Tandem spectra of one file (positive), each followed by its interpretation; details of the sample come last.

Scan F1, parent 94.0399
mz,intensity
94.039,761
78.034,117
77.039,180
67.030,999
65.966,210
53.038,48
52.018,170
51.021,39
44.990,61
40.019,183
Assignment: Peaks explained: 67.030 C3H3N2+, 52.018 C3H2N+, 40.019 C2H2N+. C4H4N3+; most likely C4H3N3 as [M+H]+. No structure assigned. Estimated probability 0.92. Observed at 247 s.

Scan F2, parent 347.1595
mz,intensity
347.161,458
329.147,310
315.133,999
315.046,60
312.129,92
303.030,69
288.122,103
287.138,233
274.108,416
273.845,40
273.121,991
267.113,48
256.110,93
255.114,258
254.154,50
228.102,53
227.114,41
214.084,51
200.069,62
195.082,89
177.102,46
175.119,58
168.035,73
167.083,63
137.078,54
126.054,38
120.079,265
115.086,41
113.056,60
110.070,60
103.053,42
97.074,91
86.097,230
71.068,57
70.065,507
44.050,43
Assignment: Peaks explained: 329.147 C18H21N2O4+, 315.133 C17H19N2O4+, 274.108 C15H16NO4+, 255.114 C15H15N2O2+, 120.079 C8H10N+, 70.065 C4H8N+. Ion formula C18H23N2O5+; adduct and structure open. Estimated probability 0.99. Observed at 318 s.

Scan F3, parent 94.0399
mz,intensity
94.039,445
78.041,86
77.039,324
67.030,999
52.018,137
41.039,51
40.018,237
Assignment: Assigned ions: 67.030 C3H3N2+, 40.018 C2H2N+. C4H4N3+; most likely C4H3N3 as [M+H]+. No structure assigned. Estimated probability 0.91. Observed at 336 s.

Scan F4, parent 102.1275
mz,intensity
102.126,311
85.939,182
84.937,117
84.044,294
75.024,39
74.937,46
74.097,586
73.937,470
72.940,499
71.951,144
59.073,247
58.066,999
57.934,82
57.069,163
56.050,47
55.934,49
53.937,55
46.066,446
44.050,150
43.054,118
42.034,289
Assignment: Assigned ions: 74.097 C4H12N+, 58.066 C3H8N+. C6H16N+; most likely C6H15N as [M+H]+. No structure assigned. Likely class: Organonitrogen compounds. Estimated probability 0.93. Observed at 433 s.
Possible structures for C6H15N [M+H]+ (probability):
Triethylamine, CCN(CC)CC, p=30%
hexylamine, CCCCCCN, p=12%
N,N-dimethylbutylamine, CCCCN(C)C, p=8%
none of these, p=50%

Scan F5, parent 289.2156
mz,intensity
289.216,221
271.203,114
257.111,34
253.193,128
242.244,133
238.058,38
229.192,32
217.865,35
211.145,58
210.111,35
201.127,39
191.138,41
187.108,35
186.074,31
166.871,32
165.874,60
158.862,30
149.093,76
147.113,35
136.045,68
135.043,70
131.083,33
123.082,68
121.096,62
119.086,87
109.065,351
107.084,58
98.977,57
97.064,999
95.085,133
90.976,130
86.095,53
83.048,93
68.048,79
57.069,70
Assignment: Main product ions: 109.065 C7H9O+, 97.064 C6H9O+. Ion formula C19H29O2+; adduct and structure open. Likely class: Steroids and steroid derivatives. Estimated probability 1.00. Observed at 561 s.
Possible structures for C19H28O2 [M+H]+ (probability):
CC12CCCC1C1C(O)CC3=CC(=O)CCC3(C)C1CC2, p=5%
Benorterone, CC12CCC(=O)C=C1CC1C2CCC2(C)C1CCC2(C)O, p=4%
CC12CCCC1C1(O)CCC3=CC(=O)CCC3(C)C1CC2, p=3%
none of these, p=88%

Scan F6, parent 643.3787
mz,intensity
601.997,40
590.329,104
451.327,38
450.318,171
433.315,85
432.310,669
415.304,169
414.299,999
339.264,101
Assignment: Fragments: 590.329 C32H48NO9+, 432.310 C26H42NO4+, 414.299 C26H40NO3+. C32H55N2O11+; most likely C32H51NO11 as [M+NH4]+. No structure assigned. Likely class: Steroids and steroid derivatives. Estimated probability 0.93. Observed at 582 s.
Possible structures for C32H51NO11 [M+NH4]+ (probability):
Glycochenodeoxycholic acid 3-glucuronide, CC(CCC(=O)NCC(=O)O)C1CCC2C3C(O)CC4CC(OC5OC(C(=O)O)C(O)C(O)C5O)CCC4(C)C3CCC12C, p=50%
CC(CCC(=O)NCC(=O)O)C1CCC2C3CCC4CC(OC5OC(C(=O)O)C(O)C(O)C5O)CCC4(C)C3CC(O)C12C (in silico), p=3%
none of these, p=47%

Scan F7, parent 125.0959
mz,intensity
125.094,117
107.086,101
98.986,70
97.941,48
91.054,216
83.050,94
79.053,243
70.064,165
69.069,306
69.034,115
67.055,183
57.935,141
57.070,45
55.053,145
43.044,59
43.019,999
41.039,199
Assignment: Fragments: 79.053 C6H7+, 69.069 C5H9+, 43.019 C2H3O+. The ion is best explained as C8H13O+. Observed at 604 s.

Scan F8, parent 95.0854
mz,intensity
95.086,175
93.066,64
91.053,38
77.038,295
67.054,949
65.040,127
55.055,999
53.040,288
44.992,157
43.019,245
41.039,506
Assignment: Main product ions: 67.054 C5H7+, 55.055 C4H7+, 53.040 C4H5+, 41.039 C3H5+. Ion formula C7H11+; adduct and structure open. Possibly formed in the source. Estimated probability 1.00. Observed at 643 s.

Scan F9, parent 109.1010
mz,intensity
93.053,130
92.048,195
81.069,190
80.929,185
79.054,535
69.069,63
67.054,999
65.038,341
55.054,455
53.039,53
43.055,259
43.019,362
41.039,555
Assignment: Fragments: 79.054 C6H7+, 67.054 C5H7+, 55.054 C4H7+, 41.039 C3H5+. Ion formula C8H13+; adduct and structure open. Estimated probability 0.99. Observed at 646 s.

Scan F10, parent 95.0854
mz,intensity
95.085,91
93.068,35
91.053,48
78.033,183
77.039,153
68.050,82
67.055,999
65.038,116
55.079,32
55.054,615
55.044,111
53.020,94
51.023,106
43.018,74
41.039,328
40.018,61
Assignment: Fragment formulas: 67.055 C5H7+, 65.038 C5H5+, 55.054 C4H7+, 51.023 C4H3+, 41.039 C3H5+. Ion formula C7H11+; adduct and structure open. Estimated probability 1.00. Observed at 647 s.

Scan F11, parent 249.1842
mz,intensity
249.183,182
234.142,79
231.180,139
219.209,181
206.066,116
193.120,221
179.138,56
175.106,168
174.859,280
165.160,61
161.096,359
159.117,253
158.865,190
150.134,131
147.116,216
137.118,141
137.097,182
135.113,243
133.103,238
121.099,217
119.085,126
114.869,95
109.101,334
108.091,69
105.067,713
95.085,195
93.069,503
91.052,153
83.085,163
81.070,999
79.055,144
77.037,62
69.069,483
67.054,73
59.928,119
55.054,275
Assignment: Assigned ions: 161.096 C11H13O+, 109.101 C8H13+, 93.069 C7H9+, 81.070 C6H9+, 69.069 C5H9+, 55.054 C4H7+. Ion formula C16H25O2+; adduct and structure open. Estimated probability 0.94. Observed at 663 s.

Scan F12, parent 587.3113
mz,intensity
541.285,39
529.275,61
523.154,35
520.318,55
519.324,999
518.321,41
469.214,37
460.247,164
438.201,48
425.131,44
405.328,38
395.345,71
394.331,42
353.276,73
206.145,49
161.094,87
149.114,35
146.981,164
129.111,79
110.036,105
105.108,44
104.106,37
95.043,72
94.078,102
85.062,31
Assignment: Unknown. Observed at 678 s.

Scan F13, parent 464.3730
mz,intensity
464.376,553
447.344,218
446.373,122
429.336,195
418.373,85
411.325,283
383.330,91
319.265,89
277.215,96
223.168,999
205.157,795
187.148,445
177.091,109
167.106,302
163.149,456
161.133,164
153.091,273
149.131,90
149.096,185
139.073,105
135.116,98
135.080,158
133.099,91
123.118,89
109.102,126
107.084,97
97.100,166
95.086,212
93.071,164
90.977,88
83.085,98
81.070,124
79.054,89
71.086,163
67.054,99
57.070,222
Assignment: Main product ions: 223.168 C14H23O2+, 205.157 C14H21O+. Best ion formula, uncertain: C28H50NO4+. Estimated probability 0.89. Observed at 711 s.

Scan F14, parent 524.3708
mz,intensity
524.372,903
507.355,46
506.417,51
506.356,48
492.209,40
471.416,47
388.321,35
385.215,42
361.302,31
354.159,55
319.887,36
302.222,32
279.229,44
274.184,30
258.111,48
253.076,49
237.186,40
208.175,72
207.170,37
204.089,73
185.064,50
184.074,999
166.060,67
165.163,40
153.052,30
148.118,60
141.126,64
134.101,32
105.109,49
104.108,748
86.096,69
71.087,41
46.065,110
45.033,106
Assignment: Peaks explained: 184.074 C5H15NO4P+, 104.108 C5H14NO+, 46.065 C2H8N+, 45.033 C2H5O+. lysophosphatidylcholine; LPC 18:0; C26H54NO7P; [M+H]+. Observed at 739 s.

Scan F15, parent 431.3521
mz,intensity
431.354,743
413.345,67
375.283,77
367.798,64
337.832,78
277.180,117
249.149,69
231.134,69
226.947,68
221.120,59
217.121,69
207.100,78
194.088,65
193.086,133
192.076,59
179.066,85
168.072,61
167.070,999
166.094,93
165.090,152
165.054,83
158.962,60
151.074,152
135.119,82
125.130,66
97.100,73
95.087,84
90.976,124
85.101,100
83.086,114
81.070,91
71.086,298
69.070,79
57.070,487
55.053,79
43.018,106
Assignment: Fragments: 167.070 C9H11O3+, 71.086 C5H11+, 57.070 C4H9+. Best ion formula, uncertain: C28H47O3+. Estimated probability 0.68. Observed at 798 s.

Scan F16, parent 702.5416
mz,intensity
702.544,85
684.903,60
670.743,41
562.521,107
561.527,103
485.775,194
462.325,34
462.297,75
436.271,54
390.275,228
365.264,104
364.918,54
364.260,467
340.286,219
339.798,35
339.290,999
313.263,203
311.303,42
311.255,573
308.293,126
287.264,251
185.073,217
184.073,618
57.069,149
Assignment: Peaks explained: 339.290 C21H39O3+, 184.073 C5H15NO4P+. Ion formula C39H77NO7P+; adduct and structure open. Likely class: Glycerophospholipids. Estimated probability 0.98. Observed at 861 s.

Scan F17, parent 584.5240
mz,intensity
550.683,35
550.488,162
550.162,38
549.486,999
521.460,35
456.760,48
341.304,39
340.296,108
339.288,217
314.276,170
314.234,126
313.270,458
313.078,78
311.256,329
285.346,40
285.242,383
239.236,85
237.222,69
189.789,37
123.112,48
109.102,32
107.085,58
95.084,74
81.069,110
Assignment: Fragments: 549.486 C35H65O4+, 285.242 C17H33O3+. [M+NH4]+ of DG 32:1, C35H66O5 (rule-based lipid annotation). Observed at 881 s.

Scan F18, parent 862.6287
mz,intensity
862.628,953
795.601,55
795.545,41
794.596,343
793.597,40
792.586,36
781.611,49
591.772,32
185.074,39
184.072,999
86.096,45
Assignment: Peaks explained: 781.611 C46H86O7P+, 184.072 C5H15NO4P+, 86.096 C5H12N+. [M+H]+ of PC 42:6, C50H88NO8P (rule-based lipid annotation). Observed at 900 s.

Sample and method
Sample origin: Homo sapiens
Acquired on: 6545 Q-TOF LC/MS
Dose: 5 uL injection
Method: reversed-phase LC
Project: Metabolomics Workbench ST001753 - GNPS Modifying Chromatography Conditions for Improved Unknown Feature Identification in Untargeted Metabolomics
